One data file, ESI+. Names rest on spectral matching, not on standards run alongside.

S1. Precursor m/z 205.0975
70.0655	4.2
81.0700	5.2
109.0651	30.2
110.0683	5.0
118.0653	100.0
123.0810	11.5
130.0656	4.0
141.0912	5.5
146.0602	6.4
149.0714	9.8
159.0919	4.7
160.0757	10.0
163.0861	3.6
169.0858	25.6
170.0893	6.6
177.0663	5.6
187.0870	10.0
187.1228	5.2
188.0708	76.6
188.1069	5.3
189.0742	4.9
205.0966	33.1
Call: Composition C11H13N2O2+; not identified further. (p = 1.00). Eluted at 109 s.
Fragment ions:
  70.0655 = C4H8N+
  81.0700 = C6H9+
  109.0651 = C7H9O+ (C4H4N2O lost)
  118.0653 = C8H8N+ (C3H5NO2 lost)
  123.0810 = C8H11O+ (C3H2N2O lost)
  130.0656 = C9H8N+ (C2H5NO2 lost)
  146.0602 = C9H8NO+ (C2H5NO lost)
  149.0714 = C8H9N2O+ (C3H4O lost)
  159.0919 = C10H11N2+ (CH2O2 lost)
  160.0757 = C10H10NO+ (CH3NO lost)
  177.0663 = C9H9N2O2+ (C2H4 lost)
  187.0870 = C11H11N2O+ (H2O lost)
  188.0708 = C11H10NO2+ (NH3 lost)
  205.0966 = precursor

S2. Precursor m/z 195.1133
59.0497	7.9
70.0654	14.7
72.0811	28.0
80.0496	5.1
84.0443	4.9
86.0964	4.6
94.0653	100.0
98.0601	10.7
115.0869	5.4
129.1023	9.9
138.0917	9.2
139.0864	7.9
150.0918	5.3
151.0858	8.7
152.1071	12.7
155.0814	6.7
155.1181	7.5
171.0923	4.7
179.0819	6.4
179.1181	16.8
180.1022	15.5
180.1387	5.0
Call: Best ion formula, uncertain: C10H15N2O2+. (p = 0.64). Eluted at 110 s.
Fragment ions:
  59.0497 = C3H7O+
  70.0654 = C4H8N+
  72.0811 = C4H10N+
  80.0496 = C5H6N+
  84.0443 = C4H6NO+
  86.0964 = C5H12N+
  94.0653 = C6H8N+
  98.0601 = C5H8NO+ (C5H7NO lost)
  115.0869 = C5H11N2O+ (C5H4O lost)
  129.1023 = C6H13N2O+ (C4H2O lost)
  138.0917 = C8H12NO+ (C2H3NO lost)
  139.0864 = C7H11N2O+ (C3H4O lost)
  150.0918 = C9H12NO+ (CH3NO lost)
  152.1071 = C9H14NO+ (HNCO lost)
  155.0814 = C7H11N2O2+ (C3H4 lost)
  179.0819 = C9H11N2O2+ (CH4 lost)

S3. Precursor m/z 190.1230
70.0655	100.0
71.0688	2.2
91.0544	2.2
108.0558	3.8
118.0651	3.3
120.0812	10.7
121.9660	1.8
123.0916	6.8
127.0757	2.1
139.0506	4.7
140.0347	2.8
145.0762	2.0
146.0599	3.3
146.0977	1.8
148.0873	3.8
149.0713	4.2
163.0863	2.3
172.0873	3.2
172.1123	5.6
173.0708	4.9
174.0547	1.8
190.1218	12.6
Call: Composition C12H16NO+; not identified further. (p = 0.92). Eluted at 100 s.
Fragment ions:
  70.0655 = C4H8N+
  120.0812 = C8H10N+ (C4H6O lost)
  172.1123 = C12H14N+ (H2O lost)
  190.1218 = precursor

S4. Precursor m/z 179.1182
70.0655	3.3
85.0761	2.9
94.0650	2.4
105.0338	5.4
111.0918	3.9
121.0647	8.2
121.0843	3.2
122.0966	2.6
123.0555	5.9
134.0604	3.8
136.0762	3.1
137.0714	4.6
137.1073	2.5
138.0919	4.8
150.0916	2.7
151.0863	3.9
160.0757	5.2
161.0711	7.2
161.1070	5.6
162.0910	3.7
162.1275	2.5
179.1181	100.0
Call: Composition C10H15N2O+; not identified further. (p = 0.98). Eluted at 112 s.
Fragment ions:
  70.0655 = C4H8N+
  85.0761 = C4H9N2+ (C6H6O lost)
  94.0650 = C6H8N+ (C4H7NO lost)
  105.0338 = C7H5O+ (C3H10N2 lost)
  111.0918 = C6H11N2+ (C4H4O lost)
  121.0647 = C8H9O+ (C2H6N2 lost)
  122.0966 = C8H12N+ (C2H3NO lost)
  123.0555 = C6H7N2O+ (C4H8 lost)
  134.0604 = C8H8NO+ (C2H7N lost)
  136.0762 = C8H10NO+ (C2H5N lost)
  137.0714 = C7H9N2O+ (C3H6 lost)
  137.1073 = C8H13N2+ (C2H2O lost)
  138.0919 = C8H12NO+ (C2H3N lost)
  150.0916 = C9H12NO+ (CH3N lost)
  151.0863 = C8H11N2O+ (C2H4 lost)
  161.1070 = C10H13N2+ (H2O lost)
  162.0910 = C10H12NO+ (NH3 lost)
  179.1181 = precursor

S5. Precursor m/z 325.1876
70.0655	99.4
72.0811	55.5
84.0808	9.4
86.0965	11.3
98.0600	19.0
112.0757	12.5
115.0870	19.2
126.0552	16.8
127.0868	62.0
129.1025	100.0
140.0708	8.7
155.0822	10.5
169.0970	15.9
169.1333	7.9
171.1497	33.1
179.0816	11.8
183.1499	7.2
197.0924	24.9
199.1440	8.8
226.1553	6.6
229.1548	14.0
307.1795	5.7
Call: Ion C15H25N4O4+, likely [M+H]+ of C15H24N4O4; structure open. (p = 0.85). Eluted at 110 s.
Fragment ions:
  70.0655 = C4H8N+
  72.0811 = C4H10N+
  84.0808 = C5H10N+
  86.0965 = C5H12N+
  98.0600 = C5H8NO+
  112.0757 = C6H10NO+
  115.0870 = C5H11N2O+
  126.0552 = C6H8NO2+
  127.0868 = C6H11N2O+
  129.1025 = C6H13N2O+
  140.0708 = C7H10NO2+
  155.0822 = C7H11N2O2+
  169.0970 = C8H13N2O2+
  169.1333 = C9H17N2O+
  171.1497 = C9H19N2O+
  179.0816 = C9H11N2O2+
  183.1499 = C10H19N2O+
  197.0924 = C9H13N2O3+
  199.1440 = C10H19N2O2+
  226.1553 = C11H20N3O2+ (C4H5NO2 lost)
  229.1548 = C11H21N2O3+ (C4H4N2O lost)
Possible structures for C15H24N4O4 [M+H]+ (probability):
  CC(NC(=O)C1CCCN1C=O)C(=O)NCC(=O)N1CCCC1 (in silico) (16%)
  not listed (84%)

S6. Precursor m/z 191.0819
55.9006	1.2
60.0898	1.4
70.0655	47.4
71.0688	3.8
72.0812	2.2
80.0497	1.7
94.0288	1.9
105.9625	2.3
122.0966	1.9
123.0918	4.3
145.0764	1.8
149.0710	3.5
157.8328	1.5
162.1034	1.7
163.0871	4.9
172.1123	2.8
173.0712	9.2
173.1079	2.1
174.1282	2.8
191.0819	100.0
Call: Composition C10H11N2O2+; not identified further. (p = 0.96). Eluted at 107 s.
Fragment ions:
  70.0655 = C4H8N+
  149.0710 = C8H9N2O+ (C2H2O lost)
  163.0871 = C9H11N2O+ (CO lost)
  173.0712 = C10H9N2O+ (H2O lost)
  191.0819 = precursor
Possible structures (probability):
  1,7-diazatricyclo[7.3.0.03,7]dodeca-3,5-diene-2,8-dione, O=C1c2cccn2C(=O)C2CCCN12 as [M+H]+ (18%)
  1-(1H-pyrrole-2-carbonyl)pyrrolidine-2-carboxylic acid, O=C(O)C1CCCN1C(=O)c1ccc[nH]1 as [M+H-H2O]+ (8%)
  not listed (74%)

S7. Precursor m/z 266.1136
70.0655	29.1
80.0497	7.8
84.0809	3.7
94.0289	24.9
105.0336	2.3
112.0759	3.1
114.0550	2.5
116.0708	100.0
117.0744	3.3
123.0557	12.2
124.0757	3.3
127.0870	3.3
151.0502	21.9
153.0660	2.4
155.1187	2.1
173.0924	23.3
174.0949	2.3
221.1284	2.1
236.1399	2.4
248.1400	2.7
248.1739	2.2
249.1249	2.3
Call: Ion C12H16N3O4+, likely [M+H]+ of C12H15N3O4; structure open. Class: Carboxylic acids and derivatives. (p = 0.98). Eluted at 110 s.
Fragment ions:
  70.0655 = C4H8N+
  80.0497 = C5H6N+
  94.0289 = C5H4NO+
  116.0708 = C5H10NO2+
  123.0557 = C6H7N2O+
  151.0502 = C7H7N2O2+
  173.0924 = C7H13N2O3+ (C5H3NO lost)
Possible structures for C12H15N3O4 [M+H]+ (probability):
  O=C(NCC(=O)N1CCCC1C(=O)O)c1ccc[nH]1 (in silico) (21%)
  not listed (79%)

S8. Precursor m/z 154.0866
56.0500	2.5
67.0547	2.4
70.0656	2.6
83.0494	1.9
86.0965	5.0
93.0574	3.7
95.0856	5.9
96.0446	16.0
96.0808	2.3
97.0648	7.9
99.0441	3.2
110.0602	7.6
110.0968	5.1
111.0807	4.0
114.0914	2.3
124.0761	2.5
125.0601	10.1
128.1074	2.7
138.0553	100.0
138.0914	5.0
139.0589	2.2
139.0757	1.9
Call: Composition C8H12NO2+; not identified further. (p = 1.00). Eluted at 107 s.
Fragment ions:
  95.0856 = C7H11+ (CHNO2 lost)
  96.0446 = C5H6NO+ (C3H6O lost)
  97.0648 = C6H9O+ (C2H3NO lost)
  110.0602 = C6H8NO+ (C2H4O lost)
  110.0968 = C7H12N+ (CO2 lost)
  111.0807 = C7H11O+ (HNCO lost)
  125.0601 = C7H9O2+ (CH3N lost)
  138.0553 = C7H8NO2+ (CH4 lost)

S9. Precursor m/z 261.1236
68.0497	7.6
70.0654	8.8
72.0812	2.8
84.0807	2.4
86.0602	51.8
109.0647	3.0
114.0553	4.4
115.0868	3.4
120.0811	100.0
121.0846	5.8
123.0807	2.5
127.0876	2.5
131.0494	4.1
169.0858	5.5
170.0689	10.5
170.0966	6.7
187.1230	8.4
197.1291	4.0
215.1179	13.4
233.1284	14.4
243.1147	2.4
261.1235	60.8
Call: [M+H]+ of C14H16N2O3. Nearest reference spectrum cyclo(-L-Phe-D-6-Hyp), O=C1C(Cc2ccccc2)NC(=O)C2(O)CCCN12; the fit is partial, so an isomer is as likely. Could also be cyclo(Phe-4-Hyp) (O=C1NC(Cc2ccccc2)C(=O)N2CC(O)CC12). Eluted at 94 s.
Fragment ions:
  68.0497 = C4H6N+
  70.0654 = C4H8N+
  86.0602 = C4H8NO+
  114.0553 = C5H8NO2+
  120.0811 = C8H10N+
  131.0494 = C9H7O+
  170.0966 = C12H12N+ (C2H5NO3 lost)
  187.1230 = C12H15N2+ (C2H2O3 lost)
  215.1179 = C13H15N2O+ (CH2O2 lost)
  261.1235 = precursor

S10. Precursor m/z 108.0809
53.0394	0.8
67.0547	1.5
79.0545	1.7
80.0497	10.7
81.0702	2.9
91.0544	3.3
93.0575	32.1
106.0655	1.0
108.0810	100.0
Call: Composition C7H10N+; not identified further. (p = 1.00). Eluted at 103 s.
Fragment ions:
  67.0547 = C5H7+ (C2H3N lost)
  79.0545 = C6H7+ (CH3N lost)
  80.0497 = C5H6N+ (C2H4 lost)
  81.0702 = C6H9+ (HCN lost)
  91.0544 = C7H7+ (NH3 lost)
  93.0575 = C6H7N+•
  108.0810 = precursor

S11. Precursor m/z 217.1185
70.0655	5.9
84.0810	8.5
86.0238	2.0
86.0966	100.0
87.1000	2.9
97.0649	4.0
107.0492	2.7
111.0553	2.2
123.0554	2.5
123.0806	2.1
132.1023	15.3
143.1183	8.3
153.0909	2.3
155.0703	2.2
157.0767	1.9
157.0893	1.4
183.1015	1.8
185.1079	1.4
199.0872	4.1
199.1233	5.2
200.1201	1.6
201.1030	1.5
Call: Ion C9H17N2O4+, likely [M+H]+ of C9H16N2O4; structure open. Class: Carboxylic acids and derivatives. (p = 0.99). Eluted at 114 s.
Fragment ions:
  70.0655 = C4H8N+
  84.0810 = C5H10N+
  86.0966 = C5H12N+
  97.0649 = C6H9O+
  132.1023 = C6H14NO2+ (C3H3NO2 lost)
  143.1183 = C7H15N2O+ (C2H2O3 lost)
Possible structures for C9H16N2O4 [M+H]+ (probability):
  2-[(2-formamidoacetyl)amino]-4-methylpentanoic acid, CC(C)CC(NC(=O)CNC=O)C(=O)O (18%)
  not listed (82%)

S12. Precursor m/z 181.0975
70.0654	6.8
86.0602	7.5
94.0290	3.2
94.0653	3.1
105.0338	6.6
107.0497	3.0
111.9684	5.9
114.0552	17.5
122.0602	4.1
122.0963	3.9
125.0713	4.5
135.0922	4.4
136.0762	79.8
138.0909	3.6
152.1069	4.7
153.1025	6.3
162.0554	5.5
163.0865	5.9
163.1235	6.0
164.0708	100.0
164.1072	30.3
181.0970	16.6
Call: Composition C9H13N2O2+; not identified further. (p = 1.00). Eluted at 101 s.
Fragment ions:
  70.0654 = C4H8N+
  86.0602 = C4H8NO+ (C5H5NO lost)
  105.0338 = C7H5O+ (C2H8N2O lost)
  114.0552 = C5H8NO2+ (C4H5N lost)
  122.0602 = C7H8NO+ (C2H5NO lost)
  125.0713 = C6H9N2O+ (C3H4O lost)
  135.0922 = C8H11N2+ (CH2O2 lost)
  136.0762 = C8H10NO+ (CH3NO lost)
  153.1025 = C8H13N2O+ (CO lost)
  163.0865 = C9H11N2O+ (H2O lost)
  164.0708 = C9H10NO2+ (NH3 lost)
  181.0970 = precursor

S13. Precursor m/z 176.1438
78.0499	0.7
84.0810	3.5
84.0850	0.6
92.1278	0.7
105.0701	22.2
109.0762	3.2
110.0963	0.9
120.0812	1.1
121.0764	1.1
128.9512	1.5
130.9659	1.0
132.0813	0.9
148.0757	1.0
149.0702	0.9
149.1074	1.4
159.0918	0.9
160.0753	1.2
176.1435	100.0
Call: Composition C12H18N+; not identified further. (p = 1.00). Eluted at 103 s.
Fragment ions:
  84.0810 = C5H10N+ (C7H8 lost)
  105.0701 = C8H9+ (C4H9N lost)
  110.0963 = C7H12N+ (C5H6 lost)
  120.0812 = C8H10N+ (C4H8 lost)
  132.0813 = C9H10N+ (C3H8 lost)
  176.1435 = precursor

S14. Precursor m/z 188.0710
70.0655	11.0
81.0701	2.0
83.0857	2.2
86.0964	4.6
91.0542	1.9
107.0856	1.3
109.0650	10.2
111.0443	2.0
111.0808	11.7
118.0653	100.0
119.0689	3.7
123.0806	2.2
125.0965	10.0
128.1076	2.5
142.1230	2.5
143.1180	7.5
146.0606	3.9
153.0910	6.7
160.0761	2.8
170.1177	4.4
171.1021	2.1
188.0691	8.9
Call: Composition C11H10NO2+; not identified further. (p = 0.93). Eluted at 108 s.
Fragment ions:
  118.0653 = C8H8N+ (C3H2O2 lost)
  188.0691 = precursor

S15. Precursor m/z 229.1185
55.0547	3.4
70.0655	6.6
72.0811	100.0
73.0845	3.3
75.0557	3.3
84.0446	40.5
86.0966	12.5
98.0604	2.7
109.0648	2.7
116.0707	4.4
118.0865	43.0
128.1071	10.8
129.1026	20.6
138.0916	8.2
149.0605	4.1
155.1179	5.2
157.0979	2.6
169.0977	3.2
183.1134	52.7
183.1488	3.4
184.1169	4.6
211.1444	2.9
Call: Composition C10H17N2O4+; not identified further. Class: Carboxylic acids and derivatives. (p = 1.00). Eluted at 93 s.
Fragment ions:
  70.0655 = C4H8N+
  72.0811 = C4H10N+
  84.0446 = C4H6NO+
  86.0966 = C5H12N+
  116.0707 = C5H10NO2+
  118.0865 = C5H12NO2+
  128.1071 = C7H14NO+
  129.1026 = C6H13N2O+
  138.0916 = C8H12NO+ (C2H5NO3 lost)
  149.0605 = C9H9O2+ (CH8N2O2 lost)
  155.1179 = C8H15N2O+ (C2H2O3 lost)
  183.1134 = C9H15N2O2+ (CH2O2 lost)
Possible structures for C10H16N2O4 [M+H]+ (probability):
  Pyroglutamylvaline, CC(C)C(NC(=O)C1CCC(=O)N1)C(=O)O (29%)
  3-(3,6-dioxo-5-propan-2-ylpiperazin-2-yl)propanoic acid, CC(C)C1NC(=O)C(CCC(=O)O)NC1=O (7%)
  not listed (64%)

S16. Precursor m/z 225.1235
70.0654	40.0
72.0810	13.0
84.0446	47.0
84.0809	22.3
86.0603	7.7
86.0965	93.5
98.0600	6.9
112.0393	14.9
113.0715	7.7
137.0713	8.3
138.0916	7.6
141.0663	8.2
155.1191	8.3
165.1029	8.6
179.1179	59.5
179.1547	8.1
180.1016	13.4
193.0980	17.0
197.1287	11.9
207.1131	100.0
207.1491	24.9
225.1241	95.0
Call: Composition C11H17N2O3+; not identified further. (p = 0.99). Eluted at 114 s.
Fragment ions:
  70.0654 = C4H8N+
  72.0810 = C4H10N+
  84.0446 = C4H6NO+
  84.0809 = C5H10N+
  86.0603 = C4H8NO+
  86.0965 = C5H12N+
  98.0600 = C5H8NO+
  112.0393 = C5H6NO2+
  113.0715 = C5H9N2O+
  137.0713 = C7H9N2O+ (C4H8O2 lost)
  138.0916 = C8H12NO+ (C3H5NO2 lost)
  141.0663 = C6H9N2O2+ (C5H8O lost)
  155.1191 = C8H15N2O+ (C3H2O2 lost)
  165.1029 = C9H13N2O+ (C2H4O2 lost)
  179.1179 = C10H15N2O+ (CH2O2 lost)
  180.1016 = C10H14NO2+ (CH3NO lost)
  193.0980 = C10H13N2O2+ (CH4O lost)
  197.1287 = C10H17N2O2+ (CO lost)
  207.1131 = C11H15N2O2+ (H2O lost)
  225.1241 = precursor

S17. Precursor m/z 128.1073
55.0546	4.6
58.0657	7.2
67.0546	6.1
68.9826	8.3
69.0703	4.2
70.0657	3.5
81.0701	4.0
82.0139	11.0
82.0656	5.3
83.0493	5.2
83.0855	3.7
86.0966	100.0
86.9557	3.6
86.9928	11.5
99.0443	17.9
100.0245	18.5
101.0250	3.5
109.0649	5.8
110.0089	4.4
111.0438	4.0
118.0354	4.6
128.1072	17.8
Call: Composition C7H14NO+; not identified further. Possibly formed in the source. (p = 0.91). Eluted at 92 s.
Fragment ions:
  55.0546 = C4H7+ (C3H7NO lost)
  58.0657 = C3H8N+ (C4H6O lost)
  67.0546 = C5H7+ (C2H7NO lost)
  69.0703 = C5H9+ (C2H5NO lost)
  82.0656 = C5H8N+ (C2H6O lost)
  83.0493 = C5H7O+ (C2H7N lost)
  86.0966 = C5H12N+ (C2H2O lost)
  128.1072 = precursor

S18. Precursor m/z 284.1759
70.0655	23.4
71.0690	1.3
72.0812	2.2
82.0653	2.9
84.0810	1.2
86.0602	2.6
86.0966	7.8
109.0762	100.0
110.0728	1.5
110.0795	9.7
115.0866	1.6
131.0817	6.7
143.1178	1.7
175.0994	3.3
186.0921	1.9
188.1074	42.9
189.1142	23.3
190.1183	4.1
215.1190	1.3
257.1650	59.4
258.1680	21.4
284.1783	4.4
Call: Composition C17H22N3O+; not identified further. (p = 0.96). Eluted at 112 s.
Fragment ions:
  70.0655 = C4H8N+
  86.0966 = C5H12N+
  109.0762 = C6H9N2+
  188.1074 = C12H14NO+ (C5H8N2 lost)
  257.1650 = C16H21N2O+ (HCN lost)
  284.1783 = precursor

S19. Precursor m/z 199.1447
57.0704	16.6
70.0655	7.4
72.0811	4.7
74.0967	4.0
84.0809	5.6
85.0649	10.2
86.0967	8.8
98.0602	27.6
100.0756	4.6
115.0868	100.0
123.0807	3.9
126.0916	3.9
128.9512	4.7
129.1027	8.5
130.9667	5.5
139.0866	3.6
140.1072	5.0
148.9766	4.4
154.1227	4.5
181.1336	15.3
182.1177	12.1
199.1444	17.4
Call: Composition C10H19N2O2+; not identified further. (p = 0.98). Eluted at 109 s.
Fragment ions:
  57.0704 = C4H9+
  70.0655 = C4H8N+
  72.0811 = C4H10N+
  74.0967 = C4H12N+
  84.0809 = C5H10N+
  85.0649 = C5H9O+
  86.0967 = C5H12N+
  98.0602 = C5H8NO+
  100.0756 = C5H10NO+ (C5H9NO lost)
  115.0868 = C5H11N2O+ (C5H8O lost)
  129.1027 = C6H13N2O+ (C4H6O lost)
  140.1072 = C8H14NO+ (C2H5NO lost)
  154.1227 = C9H16NO+ (CH3NO lost)
  181.1336 = C10H17N2O+ (H2O lost)
  182.1177 = C10H16NO2+ (NH3 lost)
  199.1444 = precursor

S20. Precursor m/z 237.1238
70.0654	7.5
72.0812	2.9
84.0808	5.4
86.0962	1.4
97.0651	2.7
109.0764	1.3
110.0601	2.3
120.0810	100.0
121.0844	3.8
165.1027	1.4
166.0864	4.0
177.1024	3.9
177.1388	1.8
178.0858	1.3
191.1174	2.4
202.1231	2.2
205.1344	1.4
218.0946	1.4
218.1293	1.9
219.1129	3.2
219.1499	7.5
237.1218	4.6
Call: Ion C12H17N2O3+, likely [M+H]+ of C12H16N2O3; structure open. Class: Carboxylic acids and derivatives. (p = 0.93). Eluted at 112 s.
Fragment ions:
  70.0654 = C4H8N+
  84.0808 = C5H10N+
  120.0810 = C8H10N+
  166.0864 = C9H12NO2+ (C3H5NO lost)
  237.1218 = precursor
Possible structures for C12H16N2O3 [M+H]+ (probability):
  2-(ethylcarbamoylamino)-3-phenylpropanoic acid, CCNC(=O)NC(Cc1ccccc1)C(=O)O (14%)
  Ala-phe, CC(N)C(=O)NC(Cc1ccccc1)C(=O)O (11%)
  beta-Ala-Phe, NCCC(=O)NC(Cc1ccccc1)C(=O)O (5%)
  not listed (70%)

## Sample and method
Organism or sample type: Homo sapiens
Instrument: Q Exactive
Sample: treatment: hydrogen peroxide bleaching; material: tooth crown (enamel and dentin); method: C18 LC-MS/MS positive mode DDA, Q Exactive
Title: phase 3 300 human teeth samples
